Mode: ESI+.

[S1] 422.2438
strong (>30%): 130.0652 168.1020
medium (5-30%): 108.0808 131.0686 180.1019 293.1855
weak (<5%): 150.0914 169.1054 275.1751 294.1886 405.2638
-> Ion C25H32N3O3+, likely [M+H]+ of C25H31N3O3; structure open. Eluted at 254 s.
Peak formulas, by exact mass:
m/z 108.0808 C7H10N+
m/z 130.0652 C9H8N+
m/z 168.1020 C9H14NO2+
m/z 180.1019 C10H14NO2+
m/z 293.1855 C16H25N2O3+

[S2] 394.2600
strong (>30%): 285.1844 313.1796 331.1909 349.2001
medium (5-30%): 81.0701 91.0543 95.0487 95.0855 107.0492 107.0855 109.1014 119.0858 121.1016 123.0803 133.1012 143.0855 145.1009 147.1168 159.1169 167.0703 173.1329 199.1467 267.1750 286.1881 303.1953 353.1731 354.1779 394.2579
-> Ion C22H36NO5+, likely [M+NH4]+ of C22H32O5; structure open. Eluted at 255 s.
Chance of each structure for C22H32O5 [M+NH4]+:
CCOC1C=C(CCC2(C)C(C)CCC3(C)C(C(=O)O)=CCCC32)C(=O)O1, p=7%
CCOC1OC(=O)C2=C1C1(C)CCC3C(C)(C(=O)O)CCCC3(C)C1CC2 (in silico), p=4%
CCOC12CC3C(CCC4C(C)(C(=O)O)CCCC34C)C(C)C1=CC(=O)O2 (in silico), p=3%
not listed, p=86%
Peak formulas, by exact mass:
m/z 81.0701 C6H9+
m/z 91.0543 C7H7+
m/z 95.0487 C6H7O+
m/z 95.0855 C7H11+
m/z 107.0492 C7H7O+
m/z 107.0855 C8H11+
m/z 109.1014 C8H13+
m/z 119.0858 C9H11+
m/z 121.1016 C9H13+
m/z 123.0803 C8H11O+
m/z 133.1012 C10H13+
m/z 143.0855 C11H11+
m/z 145.1009 C11H13+
m/z 147.1168 C11H15+
m/z 159.1169 C12H15+
m/z 167.0703 C9H11O3+
m/z 173.1329 C13H17+
m/z 267.1750 C19H23O+
m/z 285.1844 C19H25O2+
m/z 303.1953 C19H27O3+
m/z 313.1796 C20H25O3+
m/z 331.1909 C20H27O4+
m/z 349.2001 C20H29O5+
m/z 394.2579 C22H36NO5+ precursor

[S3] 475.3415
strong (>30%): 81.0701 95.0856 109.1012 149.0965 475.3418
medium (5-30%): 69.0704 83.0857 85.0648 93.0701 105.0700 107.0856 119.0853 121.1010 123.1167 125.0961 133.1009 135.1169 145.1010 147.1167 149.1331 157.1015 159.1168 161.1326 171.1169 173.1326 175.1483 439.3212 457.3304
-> Best ion formula, uncertain: C29H47O5+. Eluted at 256 s.
Peak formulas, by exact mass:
m/z 69.0704 C5H9+
m/z 81.0701 C6H9+
m/z 83.0857 C6H11+
m/z 85.0648 C5H9O+
m/z 93.0701 C7H9+
m/z 95.0856 C7H11+
m/z 105.0700 C8H9+
m/z 107.0856 C8H11+
m/z 109.1012 C8H13+
m/z 119.0853 C9H11+
m/z 121.1010 C9H13+
m/z 123.1167 C9H15+
m/z 125.0961 C8H13O+
m/z 133.1009 C10H13+
m/z 135.1169 C10H15+
m/z 145.1010 C11H13+
m/z 147.1167 C11H15+
m/z 149.0965 C10H13O+
m/z 149.1331 C11H17+
m/z 157.1015 C12H13+
m/z 159.1168 C12H15+
m/z 161.1326 C12H17+
m/z 171.1169 C13H15+
m/z 173.1326 C13H17+
m/z 175.1483 C13H19+
m/z 439.3212 C29H43O3+
m/z 457.3304 C29H45O4+
m/z 475.3418 C29H47O5+ precursor

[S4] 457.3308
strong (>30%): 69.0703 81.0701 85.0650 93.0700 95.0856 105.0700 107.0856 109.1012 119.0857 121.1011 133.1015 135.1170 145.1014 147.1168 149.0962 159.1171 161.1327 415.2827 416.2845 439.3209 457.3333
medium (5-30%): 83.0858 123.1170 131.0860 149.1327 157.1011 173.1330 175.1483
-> Best ion formula, uncertain: C29H45O4+. This ion alone may not settle the call. Eluted at 265 s.
Peak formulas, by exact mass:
m/z 69.0703 C5H9+
m/z 81.0701 C6H9+
m/z 83.0858 C6H11+
m/z 85.0650 C5H9O+
m/z 93.0700 C7H9+
m/z 95.0856 C7H11+
m/z 105.0700 C8H9+
m/z 107.0856 C8H11+
m/z 109.1012 C8H13+
m/z 119.0857 C9H11+
m/z 121.1011 C9H13+
m/z 123.1170 C9H15+
m/z 131.0860 C10H11+
m/z 133.1015 C10H13+
m/z 135.1170 C10H15+
m/z 145.1014 C11H13+
m/z 147.1168 C11H15+
m/z 149.0962 C10H13O+
m/z 149.1327 C11H17+
m/z 157.1011 C12H13+
m/z 159.1171 C12H15+
m/z 161.1327 C12H17+
m/z 173.1330 C13H17+
m/z 175.1483 C13H19+
m/z 415.2827 C26H39O4+
m/z 439.3209 C29H43O3+
m/z 457.3333 C29H45O4+ precursor

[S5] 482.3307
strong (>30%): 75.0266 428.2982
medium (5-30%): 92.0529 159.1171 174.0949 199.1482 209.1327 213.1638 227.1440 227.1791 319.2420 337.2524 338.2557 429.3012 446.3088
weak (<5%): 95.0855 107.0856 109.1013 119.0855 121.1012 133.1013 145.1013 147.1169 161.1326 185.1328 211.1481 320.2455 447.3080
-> Ion C27H48NO4S+, likely [M+H]+ of C27H47NO4S; structure open. Class: Steroids and steroid derivatives. Eluted at 267 s.
Chance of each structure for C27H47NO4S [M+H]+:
CSCCNC(=O)CCC(C)C1CCC2C3C(O)CC4CC(O)CCC4(C)C3CC(O)C12C, p=45%
CSCCNC(=O)CCC(C)C1CCC2C3C(O)C(O)C4CC(O)CCC4(C)C3CCC12C, p=14%
CSCCNC(=O)CCC(C)C1C(O)CC2C3C(O)CC4CC(O)CCC4(C)C3CCC21C (in silico), p=3%
not listed, p=38%
Peak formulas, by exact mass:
m/z 75.0266 C3H7S+
m/z 92.0529 C3H10NS+
m/z 95.0855 C7H11+
m/z 107.0856 C8H11+
m/z 109.1013 C8H13+
m/z 147.1169 C11H15+
m/z 159.1171 C12H15+
m/z 161.1326 C12H17+
m/z 174.0949 C8H16NOS+
m/z 185.1328 C14H17+
m/z 199.1482 C15H19+
m/z 209.1327 C16H17+
m/z 213.1638 C16H21+
m/z 227.1440 C16H19O+
m/z 227.1791 C17H23+
m/z 319.2420 C24H31+
m/z 337.2524 C24H33O+
m/z 428.2982 C27H42NOS+
m/z 446.3088 C27H44NO2S+

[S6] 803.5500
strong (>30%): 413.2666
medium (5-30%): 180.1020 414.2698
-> Ion formula C48H76NaO8+; adduct and structure open. Eluted at 274 s.

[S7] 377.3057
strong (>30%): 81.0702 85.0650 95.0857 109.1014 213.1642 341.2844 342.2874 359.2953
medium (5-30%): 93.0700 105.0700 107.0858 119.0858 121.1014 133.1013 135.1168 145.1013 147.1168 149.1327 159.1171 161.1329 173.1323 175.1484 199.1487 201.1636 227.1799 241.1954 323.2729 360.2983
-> Ion formula C24H41O3+; adduct and structure open. Class: Steroids and steroid derivatives. Eluted at 291 s.
Peak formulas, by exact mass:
m/z 81.0702 C6H9+
m/z 85.0650 C5H9O+
m/z 93.0700 C7H9+
m/z 95.0857 C7H11+
m/z 105.0700 C8H9+
m/z 107.0858 C8H11+
m/z 109.1014 C8H13+
m/z 119.0858 C9H11+
m/z 121.1014 C9H13+
m/z 133.1013 C10H13+
m/z 135.1168 C10H15+
m/z 145.1013 C11H13+
m/z 147.1168 C11H15+
m/z 149.1327 C11H17+
m/z 159.1171 C12H15+
m/z 161.1329 C12H17+
m/z 173.1323 C13H17+
m/z 175.1484 C13H19+
m/z 199.1487 C15H19+
m/z 201.1636 C15H21+
m/z 323.2729 C24H35+
m/z 341.2844 C24H37O+
m/z 359.2953 C24H39O2+

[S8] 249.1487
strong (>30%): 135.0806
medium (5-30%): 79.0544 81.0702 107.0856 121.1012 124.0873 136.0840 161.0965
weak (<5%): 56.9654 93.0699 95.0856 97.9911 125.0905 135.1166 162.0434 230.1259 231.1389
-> Ion C15H21O3+, likely [M+H]+ of C15H20O3; structure open. Eluted at 292 s.
Chance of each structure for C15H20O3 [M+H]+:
Cc1ccc2c(c1C)OC(C)(CCC(=O)O)CC2, p=45%
Lyratol D, Cc1cc(O)cc(C)c1CC1CC(=O)OC1(C)C, p=6%
5-(3-hydroxy-2,6-dimethylphenyl)-4-propan-2-yloxolan-2-one, Cc1ccc(O)c(C)c1C1OC(=O)CC1C(C)C, p=3%
not listed, p=46%
Peak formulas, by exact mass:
m/z 79.0544 C6H7+
m/z 81.0702 C6H9+
m/z 95.0856 C7H11+
m/z 107.0856 C8H11+
m/z 121.1012 C9H13+
m/z 135.0806 C9H11O+
m/z 135.1166 C10H15+
m/z 161.0965 C11H13O+

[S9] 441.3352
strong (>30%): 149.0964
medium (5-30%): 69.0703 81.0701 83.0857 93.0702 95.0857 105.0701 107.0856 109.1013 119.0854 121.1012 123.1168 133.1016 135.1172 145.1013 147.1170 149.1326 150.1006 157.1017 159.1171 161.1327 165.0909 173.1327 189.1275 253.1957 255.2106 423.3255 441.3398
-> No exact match. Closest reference: Trametenolic acid, CC(C)=CCCC(C(=O)O)C1CCC2(C)C3=C(CCC12C)C1(C)CCC(O)C(C)(C)C1CC3 ([M+H-H2O]+ 439.3571), shifted by +1.9793 (+O -CH2). Ion formula C29H45O3+. The formula is firmer than the structure. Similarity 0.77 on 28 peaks. Eluted at 292 s.
Peak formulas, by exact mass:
m/z 69.0703 C5H9+
m/z 81.0701 C6H9+
m/z 83.0857 C6H11+
m/z 93.0702 C7H9+
m/z 95.0857 C7H11+
m/z 105.0701 C8H9+
m/z 107.0856 C8H11+
m/z 109.1013 C8H13+
m/z 119.0854 C9H11+
m/z 121.1012 C9H13+
m/z 123.1168 C9H15+
m/z 133.1016 C10H13+
m/z 135.1172 C10H15+
m/z 145.1013 C11H13+
m/z 147.1170 C11H15+
m/z 149.0964 C10H13O+
m/z 149.1326 C11H17+
m/z 159.1171 C12H15+
m/z 161.1327 C12H17+
m/z 173.1327 C13H17+
m/z 189.1275 C13H17O+
m/z 441.3398 C29H45O3+ precursor

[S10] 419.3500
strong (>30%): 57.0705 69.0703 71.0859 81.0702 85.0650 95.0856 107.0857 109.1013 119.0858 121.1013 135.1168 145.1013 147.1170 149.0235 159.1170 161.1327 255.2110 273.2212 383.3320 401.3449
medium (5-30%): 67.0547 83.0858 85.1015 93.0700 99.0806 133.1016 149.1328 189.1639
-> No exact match. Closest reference: Panaxadiol, CC1(C)CCCC(C)(C2CCC3(C)C2C(O)CC2C4(C)CCC(O)C(C)(C)C4CCC23C)O1 ([M+H]+ 461.3989), shifted by -42.0470 (-C3H6). Formula C27H46O3, [M+H]+. The link is tentative. Eluted at 293 s.
Peak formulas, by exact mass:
m/z 57.0705 C4H9+
m/z 67.0547 C5H7+
m/z 69.0703 C5H9+
m/z 81.0702 C6H9+
m/z 83.0858 C6H11+
m/z 85.0650 C5H9O+
m/z 93.0700 C7H9+
m/z 95.0856 C7H11+
m/z 99.0806 C6H11O+
m/z 107.0857 C8H11+
m/z 109.1013 C8H13+
m/z 119.0858 C9H11+
m/z 121.1013 C9H13+
m/z 133.1016 C10H13+
m/z 135.1168 C10H15+
m/z 145.1013 C11H13+
m/z 147.1170 C11H15+
m/z 149.1328 C11H17+
m/z 159.1170 C12H15+
m/z 161.1327 C12H17+
m/z 189.1639 C14H21+
m/z 383.3320 C27H43O+

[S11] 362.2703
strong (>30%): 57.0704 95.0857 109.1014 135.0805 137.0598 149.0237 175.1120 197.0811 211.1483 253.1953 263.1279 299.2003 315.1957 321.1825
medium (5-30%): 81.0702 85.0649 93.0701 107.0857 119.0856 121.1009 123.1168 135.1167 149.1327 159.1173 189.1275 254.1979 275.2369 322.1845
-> Ion C22H36NO3+, likely [M+NH4]+ of C22H32O3; structure open. Eluted at 303 s.
Chance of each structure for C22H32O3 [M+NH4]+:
7beta-ethoxycallitirisic acid, CCOC1CC2C(C)(C(=O)O)CCCC2(C)c2ccc(C(C)C)cc21, p=23%
CCOC(=O)C1(C)CCCC2(C)c3ccc(C(C)C)cc3C(O)CC12, p=7%
not listed, p=70%
Peak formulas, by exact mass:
m/z 57.0704 C4H9+
m/z 81.0702 C6H9+
m/z 85.0649 C5H9O+
m/z 93.0701 C7H9+
m/z 95.0857 C7H11+
m/z 107.0857 C8H11+
m/z 109.1014 C8H13+
m/z 119.0856 C9H11+
m/z 121.1009 C9H13+
m/z 123.1168 C9H15+
m/z 135.0805 C9H11O+
m/z 135.1167 C10H15+
m/z 137.0598 C8H9O2+
m/z 149.0237 C8H5O3+
m/z 149.1327 C11H17+
m/z 159.1173 C12H15+
m/z 175.1120 C12H15O+
m/z 189.1275 C13H17O+
m/z 253.1953 C19H25+
m/z 275.2369 C19H31O+
m/z 299.2003 C20H27O2+

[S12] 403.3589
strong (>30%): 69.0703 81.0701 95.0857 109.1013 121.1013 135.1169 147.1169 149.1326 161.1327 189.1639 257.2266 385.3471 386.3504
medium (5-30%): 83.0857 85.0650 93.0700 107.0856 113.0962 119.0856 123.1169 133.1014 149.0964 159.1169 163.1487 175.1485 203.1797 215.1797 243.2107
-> Ion formula C27H47O2+; adduct and structure open. Eluted at 308 s.
Peak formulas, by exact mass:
m/z 69.0703 C5H9+
m/z 81.0701 C6H9+
m/z 83.0857 C6H11+
m/z 85.0650 C5H9O+
m/z 93.0700 C7H9+
m/z 95.0857 C7H11+
m/z 107.0856 C8H11+
m/z 109.1013 C8H13+
m/z 113.0962 C7H13O+
m/z 119.0856 C9H11+
m/z 121.1013 C9H13+
m/z 123.1169 C9H15+
m/z 133.1014 C10H13+
m/z 135.1169 C10H15+
m/z 147.1169 C11H15+
m/z 149.0964 C10H13O+
m/z 149.1326 C11H17+
m/z 159.1169 C12H15+
m/z 161.1327 C12H17+
m/z 163.1487 C12H19+
m/z 175.1485 C13H19+
m/z 189.1639 C14H21+
m/z 203.1797 C15H23+
m/z 215.1797 C16H23+
m/z 243.2107 C18H27+
m/z 257.2266 C19H29+
m/z 385.3471 C27H45O+

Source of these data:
Source: Rattus norvegicus
Mass spectrometer: Q Exactive
Material: feces
Title: ONR RatStudy
Tags: Sleep Deprivation
Repository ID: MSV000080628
